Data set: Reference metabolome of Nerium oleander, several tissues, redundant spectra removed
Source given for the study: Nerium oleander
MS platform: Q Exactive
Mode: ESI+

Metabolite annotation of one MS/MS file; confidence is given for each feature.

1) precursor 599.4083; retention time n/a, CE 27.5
599.4075 [100] C40H55O4+ precursor
507.3450 [56] C33H47O4+ (C7H8 lost)
233.1530 [28] C15H21O2+
157.1006 [31] C12H13+
145.1009 [26] C11H13+
143.0852 [22] C11H11+
131.0852 [22] C10H11+
121.1011 [25] C9H13+
119.0854 [37] C9H11+
107.0857 [26] C8H11+
105.0700 [41] C8H9+
93.0701 [28] C7H9+
91.0544 [29] C7H7+
81.0703 [21] C6H9+
Annotation: Composition C40H55O4+; not identified further. Class: Prenol lipids. Confidence 0.96.

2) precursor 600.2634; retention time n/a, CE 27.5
267.1214 [3]
249.1112 [100] C14H17O4+
231.1005 [4] C14H15O3+
204.0776 [7]
189.0904 [5] C12H13O2+
187.0746 [12] C12H11O2+
171.0797 [4]
170.0722 [3]
161.0959 [4]
159.0799 [17] C11H11O+
157.0646 [3]
131.0853 [8] C10H11+
129.0695 [6] C10H9+
98.9754 [4]
Annotation: C28H42NO13+; most likely C28H38O13 as [M+NH4]+. No structure assigned. Class: Lignan glycosides. Confidence 1.00.
Candidates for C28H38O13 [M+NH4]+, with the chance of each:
  Lyoniresinol 9'-glucoside, COc1cc(C2c3c(cc(OC)c(O)c3OC)CC(CO)C2COC2OC(CO)C(O)C(O)C2O)cc(OC)c1O 26%
  Lyoniresinol 9-glucoside, COc1cc(C2c3c(cc(OC)c(O)c3OC)CC(COC3OC(CO)C(O)C(O)C3O)C2CO)cc(OC)c1O 7%
  not listed 67%

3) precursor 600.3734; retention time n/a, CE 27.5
311.1469 [19]
167.1425 [35] C11H19O+
149.1322 [18] C11H17+
143.1068 [19] C8H15O2+
133.1007 [41] C10H13+
121.1010 [72] C9H13+
107.0855 [39] C8H11+
105.0699 [36] C8H9+
95.0857 [38] C7H11+
93.0701 [100] C7H9+
91.0545 [20] C7H7+
81.0700 [23] C6H9+
79.0545 [24] C6H7+
71.0497 [23] C4H7O+
Annotation: C31H54NO10+; most likely C31H50O10 as [M+NH4]+. No structure assigned. Confidence 0.99.

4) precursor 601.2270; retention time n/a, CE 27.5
301.0692 [41]
289.0696 [80] C15H13O6+
271.0590 [17] C15H11O5+
183.0282 [80] C8H7O5+
171.0282 [77] C7H7O5+
167.0697 [62] C9H11O3+
165.0177 [83] C8H5O4+
163.0385 [37] C9H7O3+
153.0178 [100] C7H5O4+
123.1167 [21] C9H15+
107.0857 [13] C8H11+
95.0856 [21] C7H11+
93.0701 [17] C7H9+
81.0702 [35] C6H9+
Annotation: Composition C31H37O12+; not identified further. Confidence 1.00.

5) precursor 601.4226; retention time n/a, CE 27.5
159.1162 [43] C12H15+
157.1008 [61] C12H13+
145.1008 [79] C11H13+
143.0853 [61] C11H11+
133.1008 [56] C10H13+
131.0852 [54] C10H11+
121.1010 [76] C9H13+
119.0854 [100] C9H11+
107.0857 [71] C8H11+
105.0700 [100] C8H9+
93.0701 [93] C7H9+
91.0545 [82] C7H7+
81.0702 [54] C6H9+
79.0546 [49] C6H7+
Annotation: Composition C40H57O4+; not identified further. Class: Prenol lipids. Confidence 0.99.

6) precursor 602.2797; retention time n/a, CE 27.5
211.0958 [9] C11H15O4+
193.0853 [3]
167.0697 [100] C9H11O3+
123.0438 [2]
Annotation: C28H44NO13+; most likely C28H40O13 as [M+NH4]+. No structure assigned. Confidence 0.99.
Candidates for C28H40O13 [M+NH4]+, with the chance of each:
  COc1cc(CCCO)cc(OC)c1OC(CO)Cc1cc(OC)c(OC2OC(CO)C(O)C(O)C2O)c(OC)c1 14%
  COc1cc(CC(COC2OC(CO)C(O)C(O)C2O)Oc2c(OC)cc(CCCO)cc2OC)cc(OC)c1O (in silico) 5%
  COc1cc(CC(CO)C(COC2OC(CO)C(O)C(O)C2O)Cc2cc(OC)c(O)c(OC)c2)cc(OC)c1O 3%
  not listed 78%

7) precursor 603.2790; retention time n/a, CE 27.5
211.0957 [3]
193.0853 [3]
167.0698 [100] C9H11O3+
123.0439 [5] C7H7O2+
Annotation: Composition C32H43O11+; not identified further. Confidence 0.96.

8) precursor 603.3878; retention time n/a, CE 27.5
435.3242 [44] C30H43O2+ (C5H12O6 lost)
423.3234 [31]
213.1626 [31] C16H21+
159.1163 [26] C12H15+
145.1008 [43] C11H13+
133.1008 [32] C10H13+
123.1166 [30] C9H15+
121.1010 [42] C9H13+
119.0854 [100] C9H11+
109.1012 [38] C8H13+
107.0855 [46] C8H11+
95.0857 [58] C7H11+
93.0701 [38] C7H9+
81.0702 [50] C6H9+
Annotation: Composition C35H55O8+; not identified further. Confidence 0.99.

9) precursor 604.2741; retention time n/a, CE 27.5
219.1009 [100] C13H15O3+
201.0905 [19] C13H13O2+
189.0903 [52] C12H13O2+
175.0749 [14] C11H11O2+
174.0670 [31] C11H10O2+•
167.0700 [20] C9H11O3+
161.0593 [20] C10H9O2+
157.0645 [16] C11H9O+
149.0592 [20] C9H9O2+
141.0695 [16] C11H9+
137.0595 [18] C8H9O2+
131.0853 [14] C10H11+
129.0695 [23] C10H9+
84.0811 [15]
Annotation: C31H42NO11+; most likely C31H38O11 as [M+NH4]+. No structure assigned. Confidence 1.00.

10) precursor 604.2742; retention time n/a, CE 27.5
329.1373 [17] C19H21O5+
219.1007 [100] C13H15O3+
201.0904 [15] C13H13O2+
189.0904 [45] C12H13O2+
174.0669 [30] C11H10O2+•
167.0700 [17] C9H11O3+
161.0593 [23] C10H9O2+
159.0801 [13] C11H11O+
157.0646 [14] C11H9O+
149.0593 [20] C9H9O2+
141.0696 [13] C11H9+
137.0594 [16] C8H9O2+
131.0851 [15] C10H11+
129.0697 [24] C10H9+
Annotation: C31H42NO11+; most likely C31H38O11 as [M+NH4]+. No structure assigned. Confidence 1.00.

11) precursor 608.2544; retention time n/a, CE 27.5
269.1374 [31] C14H21O5+
233.1164 [62] C14H17O3+
215.1059 [50] C14H15O2+
205.1217 [30] C13H17O2+
187.1111 [48] C13H15O+
173.0955 [40] C12H13O+
163.1111 [100] C11H15O+
159.1163 [40] C12H15+
145.1008 [89] C11H13+
125.0594 [34] C7H9O2+
119.0490 [32] C8H7O+
105.0699 [44] C8H9+
97.0648 [28] C6H9O+
83.0495 [30] C5H7O+
Annotation: C26H42NO15+; most likely C26H38O15 as [M+NH4]+. No structure assigned. Confidence 0.97.

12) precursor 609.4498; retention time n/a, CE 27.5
609.4482 [100] C39H61O5+ precursor
183.1166 [34] C14H15+
169.1004 [27] C13H13+
155.0854 [26] C12H11+
145.1006 [28] C11H13+
143.0851 [31] C11H11+
119.0855 [25] C9H11+
95.0856 [40] C7H11+
93.0699 [29] C7H9+
81.0703 [37] C6H9+
79.0543 [34] C6H7+
69.0704 [24] C5H9+
67.0548 [36] C5H7+
55.0549 [35] C4H7+
Annotation: Composition C39H61O5+; not identified further. Confidence 0.95.

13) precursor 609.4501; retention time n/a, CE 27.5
609.4496 [100] C39H61O5+ precursor
591.4392 [21] C39H59O4+ (H2O lost)
183.1163 [25] C14H15+
169.1006 [25] C13H13+
157.1007 [22] C12H13+
155.0852 [21] C12H11+
143.0852 [22] C11H11+
131.0851 [22] C10H11+
105.0701 [22] C8H9+
95.0857 [27] C7H11+
93.0701 [22] C7H9+
81.0703 [35] C6H9+
67.0548 [33] C5H7+
55.0550 [22] C4H7+
Annotation: Composition C39H61O5+; not identified further. Confidence 0.95.

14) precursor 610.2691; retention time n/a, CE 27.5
233.1162 [47] C14H17O3+
215.1059 [56] C14H15O2+
205.1215 [43] C13H17O2+
187.1110 [65] C13H15O+
173.0955 [71] C12H13O+
159.1162 [44] C12H15+
145.1008 [100] C11H13+
143.0699 [51] C7H11O3+
125.0594 [88] C7H9O2+
121.0645 [44] C8H9O+
105.0699 [49] C8H9+
97.0648 [68] C6H9O+
83.0495 [72] C5H7O+
69.0704 [33] C5H9+
Annotation: C26H44NO15+; most likely C26H40O15 as [M+NH4]+. No structure assigned. Confidence 0.96.

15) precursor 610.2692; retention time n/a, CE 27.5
303.0487 [100] C15H11O7+
233.1165 [34] C14H17O3+
215.1058 [35] C14H15O2+
205.1220 [30] C13H17O2+
187.1111 [41] C13H15O+
173.0956 [50] C12H13O+
159.1164 [25] C12H15+
145.1008 [63] C11H13+
143.0697 [28] C7H11O3+
125.0594 [51] C7H9O2+
121.0646 [27] C8H9O+
105.0699 [35] C8H9+
97.0649 [37] C6H9O+
83.0495 [46] C5H7O+
Annotation: C26H44NO15+; most likely C26H40O15 as [M+NH4]+. No structure assigned. Confidence 0.96.

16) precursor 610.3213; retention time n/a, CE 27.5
355.1018 [4]
163.0385 [100] C9H7O3+
145.0281 [13] C9H5O2+
135.1165 [3]
135.0437 [14] C8H7O2+
119.0855 [4]
117.0334 [4] C8H5O+
109.1013 [3]
107.0857 [4]
105.0699 [3]
95.0858 [5] C7H11+
93.0701 [4]
89.0388 [3]
81.0703 [7] C6H9+
Annotation: C31H48NO11+; most likely C31H44O11 as [M+NH4]+. No structure assigned. Confidence 0.99.

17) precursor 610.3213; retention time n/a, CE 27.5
355.1018 [4]
163.0385 [100] C9H7O3+
145.0281 [13] C9H5O2+
135.1165 [3]
135.0437 [14] C8H7O2+
119.0855 [4]
117.0334 [4] C8H5O+
109.1013 [3]
107.0857 [4]
105.0699 [3]
95.0858 [5] C7H11+
93.0701 [4]
89.0388 [3]
81.0703 [7] C6H9+
Annotation: C31H48NO11+; most likely C31H44O11 as [M+NH4]+. No structure assigned. Confidence 0.99.

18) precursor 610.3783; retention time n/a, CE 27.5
291.2673 [40] C20H35O+
163.0383 [41] C9H7O3+
135.1164 [31] C10H15+
123.1165 [30] C9H15+
121.1009 [32] C9H13+
109.1012 [61] C8H13+
107.0856 [45] C8H11+
105.0699 [30] C8H9+
95.0856 [100] C7H11+
93.0700 [49] C7H9+
85.0287 [44] C4H5O2+
81.0702 [94] C6H9+
69.0704 [44] C5H9+
67.0548 [32] C5H7+
Annotation: C29H56NO12+; most likely C29H52O12 as [M+NH4]+. No structure assigned. Confidence 0.97.

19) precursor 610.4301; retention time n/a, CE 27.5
575.3932 [64] C34H55O7+ (H2O + NH3 lost)
543.3666 [39] C33H51O6+ (CH9NO2 lost)
335.2577 [59] C21H35O3+
315.1787 [33]
145.1008 [39] C11H13+
135.1161 [31] C10H15+
107.0855 [38] C8H11+
95.0857 [68] C7H11+
93.0701 [77] C7H9+
91.0540 [59] C7H7+
81.0703 [90] C6H9+
79.0545 [83] C6H7+
67.0548 [100] C5H7+
55.0548 [35] C4H7+
Annotation: C34H60NO8+; most likely C34H56O8 as [M+NH4]+. No structure assigned. Confidence 0.99.

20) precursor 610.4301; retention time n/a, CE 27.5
575.3932 [64] C34H55O7+ (H2O + NH3 lost)
543.3666 [39] C33H51O6+ (CH9NO2 lost)
335.2577 [59] C21H35O3+
315.1787 [33]
145.1008 [39] C11H13+
135.1161 [31] C10H15+
107.0855 [38] C8H11+
95.0857 [68] C7H11+
93.0701 [77] C7H9+
91.0540 [59] C7H7+
81.0703 [90] C6H9+
79.0545 [83] C6H7+
67.0548 [100] C5H7+
55.0548 [35] C4H7+
Annotation: C34H60NO8+; most likely C34H56O8 as [M+NH4]+. No structure assigned. Confidence 0.99.

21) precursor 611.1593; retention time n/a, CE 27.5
497.1053 [29]
473.1064 [50] C23H21O11+ (C4H10O5 lost)
425.0854 [31]
419.0750 [27]
407.0753 [34]
395.0753 [47]
365.0643 [62]
353.0643 [56] C19H13O7+
341.0644 [98] C18H13O7+
337.0696 [47] C19H13O6+
323.0541 [62] C18H11O6+
311.0540 [100] C17H11O6+
203.0334 [26] C11H7O4+
137.0231 [44] C7H5O3+
Annotation: Composition C27H31O16+; not identified further. Confidence 1.00.

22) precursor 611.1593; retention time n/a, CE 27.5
515.1165 [30] C25H23O12+ (C2H8O4 lost)
497.1066 [30] C25H21O11+ (C2H10O5 lost)
473.1059 [57] C23H21O11+ (C4H10O5 lost)
443.0968 [33] C22H19O10+ (C5H12O6 lost)
425.0858 [33]
407.0751 [31]
395.0754 [42]
365.0640 [56]
353.0638 [51]
341.0643 [99] C18H13O7+
337.0692 [44] C19H13O6+
323.0540 [59] C18H11O6+
311.0539 [100] C17H11O6+
137.0230 [43] C7H5O3+
Annotation: Composition C27H31O16+; not identified further. Confidence 1.00.

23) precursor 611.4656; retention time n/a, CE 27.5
611.4667 [87] C39H63O5+ precursor
133.1009 [46] C10H13+
131.0854 [42] C10H11+
121.1010 [36] C9H13+
119.0855 [62] C9H11+
117.0698 [38] C9H9+
107.0856 [49] C8H11+
105.0701 [82] C8H9+
95.0859 [71] C7H11+
93.0701 [97] C7H9+
91.0545 [82] C7H7+
81.0703 [100] C6H9+
79.0546 [77] C6H7+
67.0549 [87] C5H7+
Annotation: Composition C39H63O5+; not identified further. Confidence 0.99.

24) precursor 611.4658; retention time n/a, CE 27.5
611.4653 [75] C39H63O5+ precursor
145.1008 [41] C11H13+
133.1008 [40] C10H13+
131.0852 [48] C10H11+
119.0854 [57] C9H11+
107.0856 [44] C8H11+
105.0700 [80] C8H9+
95.0857 [62] C7H11+
93.0701 [100] C7H9+
91.0544 [79] C7H7+
81.0703 [85] C6H9+
79.0546 [83] C6H7+
67.0548 [94] C5H7+
55.0550 [41] C4H7+
Annotation: Composition C39H63O5+; not identified further. Confidence 0.99.

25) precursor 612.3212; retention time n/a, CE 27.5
253.1788 [100] C15H25O3+
235.1682 [42] C15H23O2+
217.1579 [22] C15H21O+
153.1269 [37] C10H17O+
147.1163 [50] C11H15+
135.1164 [31] C10H15+
125.0958 [28] C8H13O+
119.0853 [23] C9H11+
109.1011 [35] C8H13+
107.0855 [59] C8H11+
95.0493 [21] C6H7O+
93.0700 [25] C7H9+
81.0702 [25] C6H9+
71.0496 [34] C4H7O+
Annotation: C27H50NO14+; most likely C27H46O14 as [M+NH4]+. No structure assigned. Confidence 0.98.

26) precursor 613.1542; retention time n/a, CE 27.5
419.0956 [20] C20H19O10+ (C10H10O4 lost)
401.0855 [69] C20H17O9+
383.0746 [50] C20H15O8+
365.0641 [37] C20H13O7+
353.0645 [32] C19H13O7+
337.0695 [41] C19H13O6+
329.0644 [41] C17H13O7+
325.0696 [27] C18H13O6+
313.0691 [12]
311.0540 [22] C17H11O6+
299.0541 [73] C16H11O6+
165.0177 [10] C8H5O4+
153.0542 [100] C8H9O3+
137.0231 [14] C7H5O3+
Annotation: C30H29O14+; most likely C30H28O14 as [M+H]+. No structure assigned. Confidence 0.72.

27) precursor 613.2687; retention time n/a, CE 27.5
289.1634 [39] C14H25O6+
253.1424 [100] C14H21O4+
235.1319 [66] C14H19O3+
217.1216 [77] C14H17O2+
199.1110 [34] C14H15O+
193.1216 [35] C12H17O2+
175.1111 [39] C12H15O+
147.1163 [53] C11H15+
121.0645 [89] C8H9O+
109.0648 [35] C7H9O+
105.0699 [34] C8H9+
95.0856 [40] C7H11+
93.0700 [49] C7H9+
81.0702 [40] C6H9+
Annotation: Composition C26H45O16+; not identified further. Confidence 0.91.

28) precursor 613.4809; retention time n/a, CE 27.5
613.4809 [100] C39H65O5+ precursor
133.1008 [26] C10H13+
131.0852 [32] C10H11+
119.0854 [36] C9H11+
109.1013 [28] C8H13+
107.0856 [34] C8H11+
105.0699 [39] C8H9+
95.0857 [68] C7H11+
93.0701 [56] C7H9+
91.0544 [33] C7H7+
81.0703 [82] C6H9+
79.0546 [40] C6H7+
67.0548 [82] C5H7+
55.0549 [30] C4H7+
Annotation: C39H65O5+; most likely C39H64O5 as [M+H]+. No structure assigned. Class: Glycerolipids. Confidence 0.98.

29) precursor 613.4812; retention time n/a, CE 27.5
613.4814 [100] C39H65O5+ precursor
145.1009 [29] C11H13+
119.0854 [35] C9H11+
109.1012 [26] C8H13+
107.0857 [38] C8H11+
105.0701 [40] C8H9+
95.0858 [60] C7H11+
93.0700 [46] C7H9+
91.0544 [37] C7H7+
81.0703 [86] C6H9+
79.0546 [43] C6H7+
69.0703 [26] C5H9+
67.0548 [77] C5H7+
55.0550 [32] C4H7+
Annotation: C39H65O5+; most likely C39H64O5 as [M+H]+. No structure assigned. Class: Glycerolipids. Confidence 0.98.

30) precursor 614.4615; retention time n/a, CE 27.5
547.3972 [33] C33H55O6+ (CH9NO2 lost)
529.3864 [64] C33H53O5+ (CH11NO3 lost)
337.2725 [70] C21H37O3+
267.1580 [76] C15H23O4+
105.0698 [28] C8H9+
95.0858 [52] C7H11+
95.0493 [30] C6H7O+
91.0545 [32] C7H7+
83.0859 [29] C6H11+
81.0703 [73] C6H9+
81.0339 [100] C5H5O+
79.0547 [31] C6H7+
69.0704 [36] C5H9+
67.0548 [72] C5H7+
Annotation: C34H64NO8+; most likely C34H60O8 as [M+NH4]+. No structure assigned. Confidence 0.98.

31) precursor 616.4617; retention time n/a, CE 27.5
616.4603 [8] C30H66NO11+ precursor
599.4329 [13]
273.2403 [5]
229.2153 [9] C14H29O2+
177.1117 [15] C8H17O4+
133.0858 [38] C6H13O3+
89.0600 [100] C4H9O2+
87.0444 [13] C4H7O2+
85.1016 [27] C6H13+
81.0702 [9] C6H9+
73.0652 [11] C4H9O+
71.0860 [35] C5H11+
57.0706 [45] C4H9+
55.0550 [5] C4H7+
Annotation: C30H66NO11+; most likely C30H62O11 as [M+NH4]+. No structure assigned. Class: Organooxygen compounds. Confidence 0.97.
Candidates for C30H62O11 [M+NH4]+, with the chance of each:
  CCCCCCCCCCOCCOCCOCCOCCOCCOCCOCCOCCOCCOCCO 46%
  not listed 54%

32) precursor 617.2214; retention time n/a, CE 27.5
599.2084 [2]
287.0540 [100] C15H11O6+
153.0178 [6] C7H5O4+
81.0702 [3]
Annotation: Composition C31H37O13+; not identified further. Class: Flavonoids. Confidence 1.00.

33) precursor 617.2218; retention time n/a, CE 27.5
599.2097 [2]
288.0574 [3]
287.0540 [100] C15H11O6+
153.0177 [4] C7H5O4+
Annotation: Composition C31H37O13+; not identified further. Confidence 1.00.
